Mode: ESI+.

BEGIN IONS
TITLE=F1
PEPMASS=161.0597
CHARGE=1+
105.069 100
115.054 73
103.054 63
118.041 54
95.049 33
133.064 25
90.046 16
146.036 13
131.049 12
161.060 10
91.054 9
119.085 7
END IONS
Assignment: Composition C10H9O2+; not identified further. Confidence 1.00. Retention time: 595 s.
Annotated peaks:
161.060 = C10H9O2+ (precursor)
146.036 = C9H6O2+•
133.064 = C9H9O+ loss of CO
131.049 = C9H7O+ loss of CH2O
118.041 = C8H6O+•
115.054 = C9H7+ loss of CH2O2
105.069 = C8H9+ loss of C2O2
103.054 = C8H7+ loss of C2H2O2
95.049 = C6H7O+ loss of C4H2O
91.054 = C7H7+ loss of C3H2O2
90.046 = C7H6+•

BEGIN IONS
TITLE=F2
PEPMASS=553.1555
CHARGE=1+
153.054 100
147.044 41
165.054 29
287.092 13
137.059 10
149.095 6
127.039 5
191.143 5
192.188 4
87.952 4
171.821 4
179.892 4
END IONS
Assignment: Composition C25H29O14+; not identified further. Class: Flavonoids. Confidence 1.00. Retention time: 586 s.
Annotated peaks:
191.143 = C13H19O+
165.054 = C9H9O3+
153.054 = C8H9O3+
149.095 = C10H13O+
147.044 = C9H7O2+
137.059 = C8H9O2+
127.039 = C6H7O3+

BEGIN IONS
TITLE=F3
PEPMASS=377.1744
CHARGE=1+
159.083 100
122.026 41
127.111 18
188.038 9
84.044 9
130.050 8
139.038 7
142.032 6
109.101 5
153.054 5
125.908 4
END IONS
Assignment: Ion C16H29N2O6S+, likely [M+H]+ of C16H28N2O6S; structure open. Class: Carboxylic acids and derivatives. Confidence 0.91. Retention time: 598 s.
Annotated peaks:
188.038 = C7H10NO3S+
159.083 = C8H15OS+
153.054 = C8H9O3+
142.032 = C6H8NOS+
139.038 = C7H7O3+
130.050 = C5H8NO3+
127.111 = C8H15O+
122.026 = C3H8NO2S+
109.101 = C8H13+
84.044 = C4H6NO+

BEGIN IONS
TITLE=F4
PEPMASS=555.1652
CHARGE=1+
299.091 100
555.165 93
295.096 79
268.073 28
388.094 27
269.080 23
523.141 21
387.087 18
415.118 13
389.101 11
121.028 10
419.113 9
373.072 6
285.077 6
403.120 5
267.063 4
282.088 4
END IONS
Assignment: Unassigned. Retention time: 603 s.

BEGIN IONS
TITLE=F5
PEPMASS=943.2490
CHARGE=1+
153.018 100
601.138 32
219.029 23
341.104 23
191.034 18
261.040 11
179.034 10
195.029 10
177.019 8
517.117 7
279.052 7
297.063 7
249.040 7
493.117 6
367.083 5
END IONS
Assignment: No annotation. Retention time: 602 s.

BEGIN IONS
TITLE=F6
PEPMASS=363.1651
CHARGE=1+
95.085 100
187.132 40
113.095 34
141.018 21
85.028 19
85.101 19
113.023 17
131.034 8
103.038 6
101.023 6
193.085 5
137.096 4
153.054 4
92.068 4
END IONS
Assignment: Composition C16H27O9+; not identified further. Confidence 1.00. Retention time: 606 s.
Annotated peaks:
193.085 = C11H13O3+
187.132 = C10H19O3+
153.054 = C8H9O3+
141.018 = C6H5O4+
137.096 = C9H13O+
131.034 = C5H7O4+
113.095 = C7H13O+
113.023 = C5H5O3+
103.038 = C4H7O3+
101.023 = C4H5O3+
95.085 = C7H11+
85.101 = C6H13+
85.028 = C4H5O2+

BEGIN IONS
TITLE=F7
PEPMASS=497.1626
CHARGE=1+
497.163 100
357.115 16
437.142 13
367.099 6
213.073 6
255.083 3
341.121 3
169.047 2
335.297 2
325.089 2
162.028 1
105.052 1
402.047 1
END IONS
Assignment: Ion C21H30NaO12+, likely [M+Na]+ of C21H30O12; structure open. Confidence 0.99. Retention time: 594 s.
Annotated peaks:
497.163 = C21H30NaO12+ (precursor)
437.142 = C19H26NaO10+ loss of C2H4O2
367.099 = C15H20NaO9+
357.115 = C14H22NaO9+
325.089 = C13H18NaO8+
255.083 = C10H16NaO6+
213.073 = C8H14NaO5+
169.047 = C6H10NaO4+

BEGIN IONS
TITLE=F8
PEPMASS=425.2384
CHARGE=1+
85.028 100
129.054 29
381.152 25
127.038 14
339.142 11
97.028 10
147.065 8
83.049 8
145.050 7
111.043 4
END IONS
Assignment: Ion C19H37O10+, likely [M+H]+ of C19H36O10; structure open. Confidence 0.95. Retention time: 589 s.
Annotated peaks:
147.065 = C6H11O4+
129.054 = C6H9O3+
127.038 = C6H7O3+
111.043 = C6H7O2+
97.028 = C5H5O2+
85.028 = C4H5O2+
83.049 = C5H7O+

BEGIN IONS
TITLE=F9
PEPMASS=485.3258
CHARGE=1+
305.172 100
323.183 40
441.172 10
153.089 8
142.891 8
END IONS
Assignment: Unknown. Retention time: 604 s.

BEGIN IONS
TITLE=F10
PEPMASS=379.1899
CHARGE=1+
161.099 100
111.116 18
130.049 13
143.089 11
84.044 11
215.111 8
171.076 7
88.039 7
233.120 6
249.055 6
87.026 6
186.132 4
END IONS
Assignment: Ion C16H31N2O6S+, likely [M+H]+ of C16H30N2O6S; structure open. Class: Carboxylic acids and derivatives. Confidence 0.97. Retention time: 586 s.
Annotated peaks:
233.120 = C11H21O3S+
171.076 = C7H11N2O3+
161.099 = C8H17OS+
143.089 = C8H15S+
130.049 = C5H8NO3+
111.116 = C8H15+
88.039 = C3H6NO2+
87.026 = C4H7S+
84.044 = C4H6NO+

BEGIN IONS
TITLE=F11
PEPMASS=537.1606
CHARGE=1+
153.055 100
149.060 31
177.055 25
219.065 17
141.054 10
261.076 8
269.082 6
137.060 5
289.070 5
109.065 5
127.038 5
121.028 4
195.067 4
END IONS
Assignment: Ion C25H29O13+, likely [M+H]+ of C25H28O13; structure open. Confidence 0.92. Retention time: 592 s.
Annotated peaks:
289.070 = C15H13O6+
261.076 = C14H13O5+
219.065 = C12H11O4+
177.055 = C10H9O3+
153.055 = C8H9O3+
149.060 = C9H9O2+
141.054 = C7H9O3+
137.060 = C8H9O2+
127.038 = C6H7O3+
121.028 = C7H5O2+
109.065 = C7H9O+

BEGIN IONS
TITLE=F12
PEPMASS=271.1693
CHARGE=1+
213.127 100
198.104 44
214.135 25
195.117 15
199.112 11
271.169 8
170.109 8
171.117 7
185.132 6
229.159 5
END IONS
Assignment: Composition C18H23O2+; not identified further. Confidence 1.00. Retention time: 600 s.
Annotated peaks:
271.169 = C18H23O2+ (precursor)
229.159 = C16H21O+ loss of C2H2O
214.135 = C15H18O+•
213.127 = C15H17O+ loss of C3H6O
199.112 = C14H15O+ loss of C4H8O
198.104 = C14H14O+•
195.117 = C15H15+ loss of C3H8O2
185.132 = C14H17+ loss of C4H6O2
171.117 = C13H15+

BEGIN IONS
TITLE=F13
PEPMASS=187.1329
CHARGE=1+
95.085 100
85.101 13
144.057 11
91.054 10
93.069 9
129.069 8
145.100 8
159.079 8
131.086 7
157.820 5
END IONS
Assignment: Composition C10H19O3+; not identified further. Confidence 0.99. Retention time: 606 s.
Annotated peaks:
95.085 = C7H11+ loss of C3H8O3
93.069 = C7H9+ loss of C3H10O3
91.054 = C7H7+ loss of C3H12O3
85.101 = C6H13+

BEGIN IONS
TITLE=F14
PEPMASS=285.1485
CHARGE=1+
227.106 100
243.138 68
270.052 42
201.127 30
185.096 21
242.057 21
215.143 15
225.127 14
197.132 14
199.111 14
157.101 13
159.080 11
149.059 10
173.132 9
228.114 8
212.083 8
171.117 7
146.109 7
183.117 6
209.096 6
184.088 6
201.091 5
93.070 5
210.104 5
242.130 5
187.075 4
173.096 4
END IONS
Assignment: Composition C18H21O3+; not identified further. Confidence 0.98. Retention time: 608 s.
Annotated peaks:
243.138 = C16H19O2+ loss of C2H2O
227.106 = C15H15O2+ loss of C3H6O
225.127 = C16H17O+ loss of C2H4O2
215.143 = C15H19O+ loss of C3H2O2
209.096 = C15H13O+ loss of C3H8O2
201.127 = C14H17O+ loss of C4H4O2
201.091 = C13H13O2+ loss of C5H8O
199.111 = C14H15O+ loss of C4H6O2
197.132 = C15H17+ loss of C3H4O3
187.075 = C12H11O2+ loss of C6H10O
185.096 = C13H13O+
183.117 = C14H15+
173.132 = C13H17+
173.096 = C12H13O+
171.117 = C13H15+
159.080 = C11H11O+
157.101 = C12H13+
149.059 = C9H9O2+
93.070 = C7H9+

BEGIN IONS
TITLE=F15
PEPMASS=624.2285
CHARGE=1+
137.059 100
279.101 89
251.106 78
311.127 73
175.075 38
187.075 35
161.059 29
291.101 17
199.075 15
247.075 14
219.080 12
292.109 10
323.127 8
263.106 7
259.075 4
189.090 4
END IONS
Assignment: Ion C29H38NO14+, likely [M+NH4]+ of C29H34O14; structure open. Class: 2-arylbenzofuran flavonoids. Confidence 0.91. Retention time: 595 s.
Chance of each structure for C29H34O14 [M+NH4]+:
COc1cc(C2Oc3c(OC)cc(C=CCOC4OC(COC(=O)CC(=O)O)C(O)C(O)C4O)cc3C2CO)ccc1O (in silico), p=0.10
not listed, p=0.90
Annotated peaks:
323.127 = C20H19O4+
311.127 = C19H19O4+
291.101 = C19H15O3+
279.101 = C18H15O3+
263.106 = C18H15O2+
259.075 = C18H11O2+
251.106 = C17H15O2+
247.075 = C17H11O2+
219.080 = C16H11O+
199.075 = C13H11O2+
189.090 = C12H13O2+
187.075 = C12H11O2+
175.075 = C11H11O2+
161.059 = C10H9O2+
137.059 = C8H9O2+

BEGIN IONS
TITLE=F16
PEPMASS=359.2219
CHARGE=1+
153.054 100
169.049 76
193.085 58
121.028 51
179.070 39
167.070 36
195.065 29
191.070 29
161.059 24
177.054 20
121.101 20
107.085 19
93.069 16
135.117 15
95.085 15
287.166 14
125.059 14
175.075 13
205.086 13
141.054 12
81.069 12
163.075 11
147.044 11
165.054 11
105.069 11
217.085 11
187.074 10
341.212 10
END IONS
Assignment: Composition C22H31O4+; not identified further. Confidence 1.00. Retention time: 593 s.
Annotated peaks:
217.085 = C13H13O3+
205.086 = C12H13O3+
195.065 = C10H11O4+
193.085 = C11H13O3+
191.070 = C11H11O3+
187.074 = C12H11O2+
179.070 = C10H11O3+
177.054 = C10H9O3+
175.075 = C11H11O2+
169.049 = C8H9O4+
167.070 = C9H11O3+
165.054 = C9H9O3+
163.075 = C10H11O2+
161.059 = C10H9O2+
153.054 = C8H9O3+
147.044 = C9H7O2+
141.054 = C7H9O3+
135.117 = C10H15+
125.059 = C7H9O2+
121.101 = C9H13+
121.028 = C7H5O2+
107.085 = C8H11+
105.069 = C8H9+
95.085 = C7H11+
93.069 = C7H9+
81.069 = C6H9+

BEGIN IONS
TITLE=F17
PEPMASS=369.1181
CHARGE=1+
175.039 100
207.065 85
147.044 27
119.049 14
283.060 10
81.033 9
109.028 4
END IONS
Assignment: Composition C17H21O9+; not identified further. Class: Cinnamic acids and derivatives. Confidence 1.00. Retention time: 590 s.
Annotated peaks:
283.060 = C16H11O5+ loss of CH10O4
207.065 = C11H11O4+
175.039 = C10H7O3+
147.044 = C9H7O2+
119.049 = C8H7O+
109.028 = C6H5O2+
81.033 = C5H5O+

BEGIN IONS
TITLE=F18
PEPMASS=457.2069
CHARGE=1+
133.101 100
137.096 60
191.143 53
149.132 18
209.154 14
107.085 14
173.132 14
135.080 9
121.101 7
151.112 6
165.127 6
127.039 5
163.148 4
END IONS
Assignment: Composition C22H33O10+; not identified further. Class: Fatty Acyls. Confidence 1.00. Retention time: 601 s.
Annotated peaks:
209.154 = C13H21O2+
191.143 = C13H19O+
173.132 = C13H17+
165.127 = C11H17O+
163.148 = C12H19+
151.112 = C10H15O+
149.132 = C11H17+
137.096 = C9H13O+
135.080 = C9H11O+
133.101 = C10H13+
127.039 = C6H7O3+
121.101 = C9H13+
107.085 = C8H11+

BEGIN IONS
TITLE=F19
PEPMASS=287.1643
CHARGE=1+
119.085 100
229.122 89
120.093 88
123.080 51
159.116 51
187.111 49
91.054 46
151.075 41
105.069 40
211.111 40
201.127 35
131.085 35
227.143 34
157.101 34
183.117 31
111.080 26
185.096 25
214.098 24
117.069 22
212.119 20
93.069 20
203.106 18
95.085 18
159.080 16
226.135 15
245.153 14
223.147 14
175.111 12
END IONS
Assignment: Composition C18H23O3+; not identified further. Confidence 0.98. Retention time: 597 s.
Annotated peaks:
245.153 = C16H21O2+ loss of C2H2O
229.122 = C15H17O2+ loss of C3H6O
227.143 = C16H19O+ loss of C2H4O2
226.135 = C16H18O+•
223.147 = C17H19+ loss of CH2O2 + H2O
214.098 = C14H14O2+•
212.119 = C15H16O+•
211.111 = C15H15O+ loss of C3H8O2
203.106 = C13H15O2+ loss of C5H8O
201.127 = C14H17O+ loss of C4H6O2
187.111 = C13H15O+
185.096 = C13H13O+
183.117 = C14H15+
175.111 = C12H15O+
159.116 = C12H15+
159.080 = C11H11O+
157.101 = C12H13+
151.075 = C9H11O2+
131.085 = C10H11+
123.080 = C8H11O+
120.093 = C9H12+•
119.085 = C9H11+
117.069 = C9H9+
111.080 = C7H11O+
105.069 = C8H9+
95.085 = C7H11+
93.069 = C7H9+
91.054 = C7H7+

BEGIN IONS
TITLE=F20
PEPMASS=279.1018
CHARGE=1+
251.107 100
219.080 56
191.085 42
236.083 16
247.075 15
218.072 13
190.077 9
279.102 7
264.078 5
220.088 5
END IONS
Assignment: Composition C18H15O3+; not identified further. Confidence 1.00. Possibly an in-source product of F15. Retention time: 594 s.
Annotated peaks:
279.102 = C18H15O3+ (precursor)
251.107 = C17H15O2+ loss of CO
247.075 = C17H11O2+ loss of CH4O
236.083 = C16H12O2+•
219.080 = C16H11O+ loss of C2H4O2
218.072 = C16H10O+•
191.085 = C15H11+ loss of C3H4O3

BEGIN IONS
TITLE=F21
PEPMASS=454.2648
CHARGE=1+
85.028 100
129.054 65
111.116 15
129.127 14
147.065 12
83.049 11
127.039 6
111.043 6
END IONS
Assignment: Ion C20H40NO10+, likely [M+NH4]+ of C20H36O10; structure open. Class: Fatty Acyls. Confidence 0.99. Retention time: 600 s.
Chance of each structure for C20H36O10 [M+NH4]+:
C=CC(CCCCC)OC1OC(COC2OC(C)C(O)C(O)C2O)C(O)C(O)C1O, p=0.19
not listed, p=0.81
Annotated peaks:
147.065 = C6H11O4+
129.127 = C8H17O+
129.054 = C6H9O3+
127.039 = C6H7O3+
111.116 = C8H15+
111.043 = C6H7O2+
85.028 = C4H5O2+
83.049 = C5H7O+

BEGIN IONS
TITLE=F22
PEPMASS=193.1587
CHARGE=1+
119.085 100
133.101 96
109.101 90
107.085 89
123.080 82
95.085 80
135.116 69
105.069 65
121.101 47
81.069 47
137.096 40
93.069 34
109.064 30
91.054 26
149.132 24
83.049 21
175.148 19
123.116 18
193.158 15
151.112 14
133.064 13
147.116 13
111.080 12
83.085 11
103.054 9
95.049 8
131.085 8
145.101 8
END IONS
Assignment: Composition C13H21O+; not identified further. Confidence 1.00. Retention time: 586 s.
Annotated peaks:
193.158 = C13H21O+ (precursor)
175.148 = C13H19+ loss of H2O
151.112 = C10H15O+ loss of C3H6
149.132 = C11H17+ loss of C2H4O
147.116 = C11H15+ loss of C2H6O
145.101 = C11H13+ loss of C2H8O
137.096 = C9H13O+ loss of C4H8
135.116 = C10H15+ loss of C3H6O
133.101 = C10H13+ loss of C3H8O
131.085 = C10H11+ loss of C3H10O
123.116 = C9H15+ loss of C4H6O
123.080 = C8H11O+ loss of C5H10
121.101 = C9H13+ loss of C4H8O
119.085 = C9H11+ loss of C4H10O
111.080 = C7H11O+ loss of C6H10
109.101 = C8H13+ loss of C5H8O
109.064 = C7H9O+ loss of C6H12
107.085 = C8H11+ loss of C5H10O
105.069 = C8H9+ loss of C5H12O
103.054 = C8H7+ loss of C5H14O
95.085 = C7H11+ loss of C6H10O
95.049 = C6H7O+ loss of C7H14
93.069 = C7H9+
91.054 = C7H7+
83.085 = C6H11+
83.049 = C5H7O+
81.069 = C6H9+

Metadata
Mass spectrometer: Orbitrap Fusion
Preparation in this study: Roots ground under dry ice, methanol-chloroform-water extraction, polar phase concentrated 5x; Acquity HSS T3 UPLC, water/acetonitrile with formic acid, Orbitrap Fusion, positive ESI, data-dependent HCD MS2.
This injection: run type: pooled QC; method: HSS T3 reversed-phase LC, positive ESI, Orbitrap Fusion
Dataset: Sorghum Root Metabolomics
Keywords: Sorghum, root, plant
